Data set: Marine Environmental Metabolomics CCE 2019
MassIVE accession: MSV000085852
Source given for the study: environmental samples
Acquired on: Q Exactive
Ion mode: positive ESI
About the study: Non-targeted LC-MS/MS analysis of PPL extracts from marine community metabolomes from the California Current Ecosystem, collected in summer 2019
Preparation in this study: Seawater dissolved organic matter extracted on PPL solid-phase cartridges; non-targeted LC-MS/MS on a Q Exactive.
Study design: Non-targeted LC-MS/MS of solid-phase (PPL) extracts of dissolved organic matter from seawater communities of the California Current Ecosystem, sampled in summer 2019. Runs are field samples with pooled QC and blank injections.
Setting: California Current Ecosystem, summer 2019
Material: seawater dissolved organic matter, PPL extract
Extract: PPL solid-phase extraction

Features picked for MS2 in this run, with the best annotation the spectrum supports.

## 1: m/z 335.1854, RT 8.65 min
233.117 [1.00] (C14H17O3+)
335.186 [0.80] (C19H27O5+ (precursor))
97.029 [0.64] (C5H5O2+)
205.122 [0.25] (C13H17O2+)
303.160 [0.24] (C18H23O4+ (loss of CH4O))
317.175 [0.24] (C19H25O4+ (loss of H2O))
149.060 [0.21] (C9H9O2+)
219.102 [0.19] (C13H15O3+)
257.154 [0.18] (C17H21O2+ (loss of C2H6O3))
289.180 [0.17] (C18H25O3+ (loss of CH2O2))
229.123 [0.15] (C15H17O2+)
119.086 [0.15] (C9H11+)
299.165 [0.15] (C19H23O3+ (loss of 2 H2O))
145.102 [0.14]
Assignment: The ion is C19H27O5+.

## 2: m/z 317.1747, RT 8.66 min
317.175 [1.00] (C19H25O4+ (precursor))
299.164 [0.44] (C19H23O3+ (loss of H2O))
271.169 [0.36] (C18H23O2+ (loss of CH2O2))
257.154 [0.34] (C17H21O2+ (loss of C2H4O2))
243.139 [0.25] (C16H19O2+ (loss of C3H6O2))
133.101 [0.23]
171.117 [0.23] (C13H15+)
107.086 [0.22] (C8H11+)
119.086 [0.22] (C9H11+)
95.086 [0.21] (C7H11+)
157.101 [0.21]
145.101 [0.20]
257.117 [0.20] (C16H17O3+ (loss of C3H8O))
197.132 [0.20] (C15H17+)
Assignment: The ion is C19H25O4+.

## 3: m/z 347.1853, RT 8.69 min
287.128 [1.00] (C17H19O4+ (loss of C3H8O))
347.185 [0.97] (C20H27O5+ (precursor))
329.175 [0.73] (C20H25O4+ (loss of H2O))
301.180 [0.51] (C19H25O3+ (loss of CH2O2))
287.164 [0.45] (C18H23O3+ (loss of C2H4O2))
283.170 [0.45] (C19H23O2+ (loss of CH2O2 + H2O))
227.107 [0.42] (C15H15O2+)
269.154 [0.37] (C18H21O2+ (loss of C2H6O3))
171.117 [0.34] (C13H15+)
213.091 [0.30] (C14H13O2+)
273.112 [0.30] (C16H17O4+ (loss of C4H10O))
157.101 [0.30]
315.123 [0.29]
329.138 [0.28]
Assignment: The ion is C20H27O5+.

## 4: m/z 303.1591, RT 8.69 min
303.159 [1.00] (C18H23O4+ (precursor))
285.149 [0.40] (C18H21O3+ (loss of H2O))
257.153 [0.34]
243.137 [0.24]
197.133 [0.22] (C15H17+)
143.086 [0.20] (C11H11+)
157.101 [0.20]
119.086 [0.19] (C9H11+)
239.143 [0.19] (C17H19O+ (loss of CH2O2 + H2O))
105.070 [0.19] (C8H9+)
285.185 [0.18]
145.101 [0.18]
173.096 [0.17]
171.117 [0.15] (C13H15+)
Assignment: The ion is C18H23O4+.

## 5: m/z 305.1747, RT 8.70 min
305.175 [1.00] (C18H25O4+ (precursor))
287.164 [0.51] (C18H23O3+ (loss of H2O))
259.169 [0.37] (C17H23O2+ (loss of CH2O2))
245.154 [0.34] (C16H21O2+ (loss of C2H4O2))
171.117 [0.25] (C13H15+)
157.101 [0.24]
245.117 [0.24]
203.106 [0.24]
185.133 [0.23] (C14H17+)
159.117 [0.23] (C12H15+)
161.096 [0.22] (C11H13O+)
199.149 [0.21]
163.075 [0.20]
107.086 [0.20] (C8H11+)
Assignment: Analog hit: parthenolide | C=C1C(=O)OC2C1CCC(C)=CCCC1(C)OC21 | [M+H]+ | delta +56.0262 | +C3H4O. 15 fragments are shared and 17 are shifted. So [M+H]+ of C18H24O4. The link is tentative.

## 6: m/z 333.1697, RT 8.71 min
333.170 [1.00] (C19H25O5+ (precursor))
315.160 [0.59] (C19H23O4+ (loss of H2O))
315.196 [0.50]
287.165 [0.43] (C18H23O3+ (loss of CH2O2))
273.149 [0.43] (C17H21O3+ (loss of C2H4O2))
171.117 [0.41] (C13H15+)
255.139 [0.39] (C17H19O2+ (loss of C2H6O3))
213.128 [0.38] (C15H17O+)
157.101 [0.38]
227.143 [0.37] (C16H19O+)
107.086 [0.36] (C8H11+)
185.133 [0.36] (C14H17+)
159.117 [0.36] (C12H15+)
119.086 [0.34] (C9H11+)
Assignment: The ion is C19H25O5+.

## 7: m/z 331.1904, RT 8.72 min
331.190 [1.00] (C20H27O4+ (precursor))
313.180 [0.54] (C20H25O3+ (loss of H2O))
299.165 [0.48] (C19H23O3+ (loss of CH4O))
189.091 [0.44] (C12H13O2+)
271.170 [0.36] (C18H23O2+ (loss of C2H4O2))
285.185 [0.34] (C19H25O2+ (loss of CH2O2))
225.128 [0.29] (C16H17O+)
271.133 [0.28] (C17H19O3+ (loss of C3H8O))
197.133 [0.28] (C15H17+)
133.101 [0.27]
157.102 [0.27]
239.143 [0.26]
119.086 [0.26] (C9H11+)
285.149 [0.25] (C18H21O3+ (loss of C2H6O))
Assignment: The ion is C20H27O4+.

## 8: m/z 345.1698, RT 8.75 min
345.169 [1.00] (C20H25O5+ (precursor))
327.159 [0.42] (C20H23O4+ (loss of H2O))
285.149 [0.39] (C18H21O3+ (loss of C2H4O2))
299.164 [0.35] (C19H23O3+ (loss of CH2O2))
239.143 [0.34] (C17H19O+)
267.138 [0.33] (C18H19O2+ (loss of C2H6O3))
119.086 [0.31] (C9H11+)
145.101 [0.27]
225.127 [0.27] (C16H17O+)
171.117 [0.24] (C13H15+)
173.096 [0.24]
107.086 [0.24] (C8H11+)
313.144 [0.24] (C19H21O4+ (loss of CH4O))
133.101 [0.23]
Assignment: The ion is C20H25O5+.

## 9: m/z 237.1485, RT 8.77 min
205.122 [1.00] (C13H17O2+ (loss of CH4O))
159.117 [0.59] (C12H15+ (loss of C2H6O3))
177.127 [0.15] (C12H17O+ (loss of C2H4O2))
237.148 [0.10] (C14H21O3+ (precursor))
177.091 [0.07] (C11H13O2+ (loss of C3H8O))
219.138 [0.06] (C14H19O2+ (loss of H2O))
133.101 [0.05]
107.086 [0.05] (C8H11+)
131.086 [0.05] (C10H11+)
149.096 [0.05] (C10H13O+ (loss of C4H8O2))
121.102 [0.04] (C9H13+)
163.076 [0.04] (C10H11O2+ (loss of C4H10O))
119.086 [0.04]
135.081 [0.04]
Assignment: C14H21O3+; most likely C14H20O3 as [M+H]+. No structure assigned.

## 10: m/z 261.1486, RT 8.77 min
261.149 [1.00] (C16H21O3+ (precursor))
187.112 [0.57] (C13H15O+ (loss of C3H6O2))
201.127 [0.20] (C14H17O+ (loss of C2H4O2))
161.096 [0.08] (C11H13O+)
159.117 [0.07] (C12H15+)
243.138 [0.06]
145.101 [0.06]
173.133 [0.06] (C13H17+ (loss of C3H4O3))
175.076 [0.06] (C11H11O2+ (loss of C5H10O))
183.117 [0.05] (C14H15+ (loss of C2H6O3))
173.096 [0.05]
201.091 [0.04] (C13H13O2+ (loss of C3H8O))
159.080 [0.04] (C11H11O+)
229.122 [0.04] (C15H17O2+ (loss of CH4O))
Assignment: The ion is C16H21O3+.

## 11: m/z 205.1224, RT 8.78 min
205.122 [1.00] (C13H17O2+ (precursor))
159.117 [0.61] (C12H15+ (loss of CH2O2))
145.101 [0.32]
187.112 [0.24] (C13H15O+ (loss of H2O))
131.086 [0.19] (C10H11+ (loss of C3H6O2))
95.050 [0.16] (C6H7O+)
119.086 [0.14] (C9H11+ (loss of C4H6O2))
163.112 [0.14] (C11H15O+ (loss of C2H2O))
177.127 [0.13] (C12H17O+ (loss of CO))
105.070 [0.12] (C8H9+)
163.075 [0.11] (C10H11O2+ (loss of C3H6))
107.086 [0.11] (C8H11+ (loss of C5H6O2))
121.102 [0.10] (C9H13+ (loss of C4H4O2))
177.091 [0.10] (C11H13O2+ (loss of C2H4))
Assignment: The ion is C13H17O2+.

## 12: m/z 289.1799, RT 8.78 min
289.180 [1.00] (C18H25O3+ (precursor))
271.170 [0.63] (C18H23O2+ (loss of H2O))
151.075 [0.55] (C9H11O2+)
229.122 [0.28]
133.101 [0.22]
171.117 [0.22] (C13H15+)
187.112 [0.21] (C13H15O+)
229.158 [0.18]
85.029 [0.18] (C4H5O2+)
119.086 [0.18] (C9H11+)
215.107 [0.18] (C14H15O2+ (loss of C4H10O))
243.138 [0.17]
107.086 [0.17] (C8H11+)
145.101 [0.17]
Assignment: The ion is C18H25O3+.

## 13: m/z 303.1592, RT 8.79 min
303.159 [1.00] (C18H23O4+ (precursor))
245.117 [0.54] (C15H17O3+ (loss of C3H6O))
243.138 [0.31] (C16H19O2+ (loss of C2H4O2))
285.149 [0.25] (C18H21O3+ (loss of H2O))
203.107 [0.25] (C13H15O2+)
257.154 [0.21] (C17H21O2+ (loss of CH2O2))
261.148 [0.20] (C16H21O3+ (loss of C2H2O))
201.091 [0.18] (C13H13O2+)
285.185 [0.15]
197.133 [0.14] (C15H17+)
159.117 [0.14] (C12H15+)
157.101 [0.14]
107.086 [0.13] (C8H11+)
171.117 [0.13] (C13H15+)
Assignment: The ion is C18H23O4+.

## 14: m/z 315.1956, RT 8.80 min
315.196 [1.00] (C20H27O3+ (precursor))
297.185 [0.22] (C20H25O2+ (loss of H2O))
269.154 [0.11] (C18H21O2+ (loss of C2H6O))
255.140 [0.11] (C17H19O2+ (loss of C3H8O))
159.116 [0.11] (C12H15+)
209.133 [0.10] (C16H17+)
297.149 [0.10]
119.086 [0.10] (C9H11+)
187.112 [0.10] (C13H15O+)
157.101 [0.09]
93.070 [0.09] (C7H9+)
171.117 [0.08] (C13H15+)
145.101 [0.08]
107.086 [0.08] (C8H11+)
Assignment: The ion is C20H27O3+.

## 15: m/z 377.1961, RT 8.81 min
377.197 [1.00] (C21H29O6+ (precursor))
299.165 [0.52] (C19H23O3+ (loss of C2H6O3))
345.170 [0.43] (C20H25O5+ (loss of CH4O))
359.185 [0.39] (C21H27O5+ (loss of H2O))
327.159 [0.36] (C20H23O4+ (loss of CH6O2))
157.102 [0.36]
133.101 [0.35]
119.086 [0.35] (C9H11+)
271.169 [0.34] (C18H23O2+)
173.097 [0.32]
145.101 [0.31]
331.191 [0.31] (C20H27O4+ (loss of CH2O2))
281.154 [0.29] (C19H21O2+ (loss of C2H8O4))
143.086 [0.29] (C11H11+)
Assignment: C21H29O6+; most likely C21H28O6 as [M+H]+. No structure assigned. Likely class: Prenol lipids.

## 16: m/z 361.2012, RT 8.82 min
301.180 [1.00] (C19H25O3+ (loss of C2H4O2))
361.201 [0.92] (C21H29O5+ (precursor))
343.191 [0.51] (C21H27O4+ (loss of H2O))
283.170 [0.43] (C19H23O2+ (loss of C2H6O3))
107.086 [0.35] (C8H11+)
119.086 [0.33] (C9H11+)
255.137 [0.32]
269.154 [0.30] (C18H21O2+ (loss of C3H8O3))
283.134 [0.29] (C18H19O3+ (loss of C3H10O2))
173.097 [0.29]
343.153 [0.29]
301.144 [0.29] (C18H21O4+ (loss of C3H8O))
121.101 [0.28] (C9H13+)
329.176 [0.28] (C20H25O4+ (loss of CH4O))
Assignment: The ion is C21H29O5+.

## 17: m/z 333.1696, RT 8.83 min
333.169 [1.00] (C19H25O5+ (precursor))
301.144 [0.73] (C18H21O4+ (loss of CH4O))
315.159 [0.55] (C19H23O4+ (loss of H2O))
315.196 [0.49]
217.086 [0.40] (C13H13O3+)
273.149 [0.39] (C17H21O3+ (loss of C2H4O2))
227.143 [0.38] (C16H19O+)
287.164 [0.38] (C18H23O3+ (loss of CH2O2))
171.117 [0.37] (C13H15+)
119.086 [0.34] (C9H11+)
213.127 [0.33] (C15H17O+)
145.101 [0.33]
255.138 [0.32] (C17H19O2+ (loss of C2H6O3))
157.101 [0.31]
Assignment: The ion is C19H25O5+.

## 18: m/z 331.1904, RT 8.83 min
331.190 [1.00] (C20H27O4+ (precursor))
313.180 [0.65] (C20H25O3+ (loss of H2O))
285.185 [0.36] (C19H25O2+ (loss of CH2O2))
183.117 [0.28] (C14H15+)
107.086 [0.25] (C8H11+)
295.170 [0.25] (C20H23O2+ (loss of 2 H2O))
285.149 [0.23] (C18H21O3+ (loss of C2H6O))
271.133 [0.23] (C17H19O3+ (loss of C3H8O))
271.168 [0.23]
119.086 [0.23] (C9H11+)
157.101 [0.23]
135.080 [0.22] (C9H11O+)
171.118 [0.22] (C13H15+)
145.101 [0.22]
Assignment: The ion is C20H27O4+.

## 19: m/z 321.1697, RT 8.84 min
321.170 [1.00] (C18H25O5+ (precursor))
303.160 [0.80] (C18H23O4+ (loss of H2O))
243.139 [0.73] (C16H19O2+ (loss of C2H6O3))
261.149 [0.73] (C16H21O3+ (loss of C2H4O2))
229.122 [0.59] (C15H17O2+ (loss of C3H8O3))
289.145 [0.56] (C17H21O4+ (loss of CH4O))
275.165 [0.56] (C17H23O3+ (loss of CH2O2))
107.086 [0.55] (C8H11+)
257.154 [0.54] (C17H21O2+ (loss of CH2O2 + H2O))
173.096 [0.53]
201.091 [0.52] (C13H13O2+)
303.196 [0.51]
215.107 [0.49] (C14H15O2+)
187.112 [0.49] (C13H15O+)
Assignment: C18H25O5+; most likely C18H24O5 as [M+H]+. No structure assigned.

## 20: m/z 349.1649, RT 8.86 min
257.154 [1.00] (C17H21O2+ (loss of C2H4O4))
331.191 [0.63]
219.102 [0.58] (C13H15O3+)
285.184 [0.56]
275.165 [0.43] (C17H23O3+ (loss of C2H2O3))
203.107 [0.43] (C13H15O2+)
229.123 [0.42] (C15H17O2+)
211.148 [0.40] (C16H19+)
313.180 [0.38]
349.163 [0.37] (C19H25O6+ (precursor))
193.086 [0.37] (C11H13O3+)
173.096 [0.36]
107.086 [0.33] (C8H11+)
221.116 [0.31]
Assignment: The ion is C19H25O6+.

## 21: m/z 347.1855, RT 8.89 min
347.186 [1.00] (C20H27O5+ (precursor))
329.176 [0.66] (C20H25O4+ (loss of H2O))
301.181 [0.46] (C19H25O3+ (loss of CH2O2))
311.164 [0.41] (C20H23O3+ (loss of 2 H2O))
287.165 [0.38] (C18H23O3+ (loss of C2H4O2))
269.153 [0.34]
315.160 [0.32] (C19H23O4+ (loss of CH4O))
301.144 [0.32] (C18H21O4+ (loss of C2H6O))
227.143 [0.31]
283.170 [0.30] (C19H23O2+ (loss of CH2O2 + H2O))
107.086 [0.29] (C8H11+)
227.108 [0.29] (C15H15O2+)
241.123 [0.29] (C16H17O2+)
145.102 [0.29]
Assignment: The ion is C20H27O5+.

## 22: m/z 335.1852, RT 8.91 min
335.185 [1.00] (C19H27O5+ (precursor))
317.175 [0.65] (C19H25O4+ (loss of H2O))
257.154 [0.61] (C17H21O2+ (loss of C2H6O3))
107.086 [0.61] (C8H11+)
271.170 [0.56] (C18H23O2+ (loss of CH2O2 + H2O))
303.160 [0.54] (C18H23O4+ (loss of CH4O))
261.150 [0.53] (C16H21O3+ (loss of C3H6O2))
299.165 [0.51] (C19H23O3+ (loss of 2 H2O))
171.117 [0.48] (C13H15+)
119.086 [0.48] (C9H11+)
159.117 [0.47] (C12H15+)
243.139 [0.47] (C16H19O2+ (loss of C3H8O3))
187.112 [0.46] (C13H15O+)
289.181 [0.45] (C18H25O3+ (loss of CH2O2))
Assignment: The ion is C19H27O5+.

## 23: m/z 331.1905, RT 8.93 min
331.191 [1.00] (C20H27O4+ (precursor))
109.102 [0.43] (C8H13+)
123.044 [0.42] (C7H7O2+)
313.180 [0.42] (C20H25O3+ (loss of H2O))
159.081 [0.35] (C11H11O+)
111.117 [0.31] (C8H15+)
185.096 [0.26] (C13H13O+)
285.185 [0.23] (C19H25O2+ (loss of CH2O2))
171.117 [0.19] (C13H15+)
229.121 [0.18]
269.190 [0.17] (C19H25O+ (loss of CH2O3))
187.112 [0.17] (C13H15O+)
145.101 [0.17]
157.101 [0.17]
Assignment: The ion is C20H27O4+.

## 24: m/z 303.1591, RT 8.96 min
303.160 [1.00] (C18H23O4+ (precursor))
133.101 [0.92]
213.068 [0.62]
257.154 [0.53] (C17H21O2+ (loss of CH2O2))
285.149 [0.44] (C18H21O3+ (loss of H2O))
243.137 [0.41]
131.086 [0.33] (C10H11+)
167.062 [0.31]
197.133 [0.30] (C15H17+)
285.185 [0.30]
189.128 [0.30] (C13H17O+)
177.091 [0.29] (C11H13O2+)
145.101 [0.28]
149.096 [0.27] (C10H13O+)
Assignment: The ion is C18H23O4+.

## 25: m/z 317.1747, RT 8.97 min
317.175 [1.00] (C19H25O4+ (precursor))
271.170 [0.40] (C18H23O2+ (loss of CH2O2))
299.165 [0.36] (C19H23O3+ (loss of H2O))
109.102 [0.29] (C8H13+)
257.154 [0.28] (C17H21O2+ (loss of C2H4O2))
93.070 [0.21] (C7H9+)
171.117 [0.20] (C13H15+)
145.101 [0.20]
157.101 [0.20]
119.086 [0.19] (C9H11+)
183.118 [0.18] (C14H15+)
159.117 [0.18] (C12H15+)
173.096 [0.18]
189.128 [0.18] (C13H17O+)
Assignment: The ion is C19H25O4+.

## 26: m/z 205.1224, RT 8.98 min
205.122 [1.00] (C13H17O2+ (precursor))
122.073 [0.41] (C8H10O+•)
159.117 [0.18] (C12H15+ (loss of CH2O2))
121.065 [0.13] (C8H9O+ (loss of C5H8O))
145.101 [0.12]
187.112 [0.11] (C13H15O+ (loss of H2O))
177.127 [0.09] (C12H17O+ (loss of CO))
95.050 [0.08] (C6H7O+)
131.086 [0.08] (C10H11+ (loss of C3H6O2))
107.049 [0.08] (C7H7O+ (loss of C6H10O))
163.111 [0.08]
133.102 [0.07]
163.075 [0.06] (C10H11O2+ (loss of C3H6))
161.096 [0.06] (C11H13O+ (loss of C2H4O))
Assignment: The ion is C13H17O2+.

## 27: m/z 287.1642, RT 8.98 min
287.164 [1.00] (C18H23O3+ (precursor))
269.154 [0.36] (C18H21O2+ (loss of H2O))
227.107 [0.31] (C15H15O2+ (loss of C3H8O))
227.144 [0.26] (C16H19O+ (loss of C2H4O2))
241.159 [0.25]
241.099 [0.24]
173.096 [0.23]
171.117 [0.19] (C13H15+)
269.095 [0.18]
157.101 [0.18]
185.133 [0.17] (C14H17+)
185.096 [0.16] (C13H13O+)
145.102 [0.16]
135.081 [0.15] (C9H11O+)
Assignment: The ion is C18H23O3+.

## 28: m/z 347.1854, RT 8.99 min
347.186 [1.00] (C20H27O5+ (precursor))
329.175 [0.80] (C20H25O4+ (loss of H2O))
269.154 [0.48] (C18H21O2+ (loss of C2H6O3))
287.165 [0.48] (C18H23O3+ (loss of C2H4O2))
301.180 [0.46] (C19H25O3+ (loss of CH2O2))
283.170 [0.43] (C19H23O2+ (loss of CH2O2 + H2O))
107.086 [0.43] (C8H11+)
315.160 [0.41] (C19H23O4+ (loss of CH4O))
145.101 [0.40]
171.117 [0.39] (C13H15+)
241.159 [0.35] (C17H21O+)
119.086 [0.35] (C9H11+)
157.101 [0.34]
135.081 [0.34] (C9H11O+)
Assignment: The ion is C20H27O5+.

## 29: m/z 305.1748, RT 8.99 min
305.174 [1.00] (C18H25O4+ (precursor))
287.164 [0.46] (C18H23O3+ (loss of H2O))
259.169 [0.38] (C17H23O2+ (loss of CH2O2))
245.154 [0.34] (C16H21O2+ (loss of C2H4O2))
149.096 [0.30] (C10H13O+)
159.117 [0.28] (C12H15+)
245.116 [0.27]
157.102 [0.23]
133.101 [0.22]
231.138 [0.21] (C15H19O2+ (loss of C3H6O2))
145.101 [0.21]
171.116 [0.20] (C13H15+)
241.159 [0.20] (C17H21O+ (loss of CH2O2 + H2O))
199.112 [0.20] (C14H15O+)
Assignment: The ion is C18H25O4+.

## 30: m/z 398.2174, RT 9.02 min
107.086 [1.00] (C8H11+)
173.132 [0.94] (C13H17+)
133.101 [0.93]
131.086 [0.92] (C10H11+)
117.070 [0.69] (C9H9+)
105.070 [0.60] (C8H9+)
145.101 [0.59]
91.055 [0.55] (C7H7+)
349.165 [0.51] (C19H25O6+ (loss of CH7NO))
159.117 [0.50] (C12H15+)
119.086 [0.50] (C9H11+)
363.180 [0.48] (C20H27O6+ (loss of H2O + NH3))
79.055 [0.47] (C6H7+)
81.071 [0.45] (C6H9+)
Assignment: C20H32NO7+; most likely C20H28O7 as [M+NH4]+. No structure assigned.
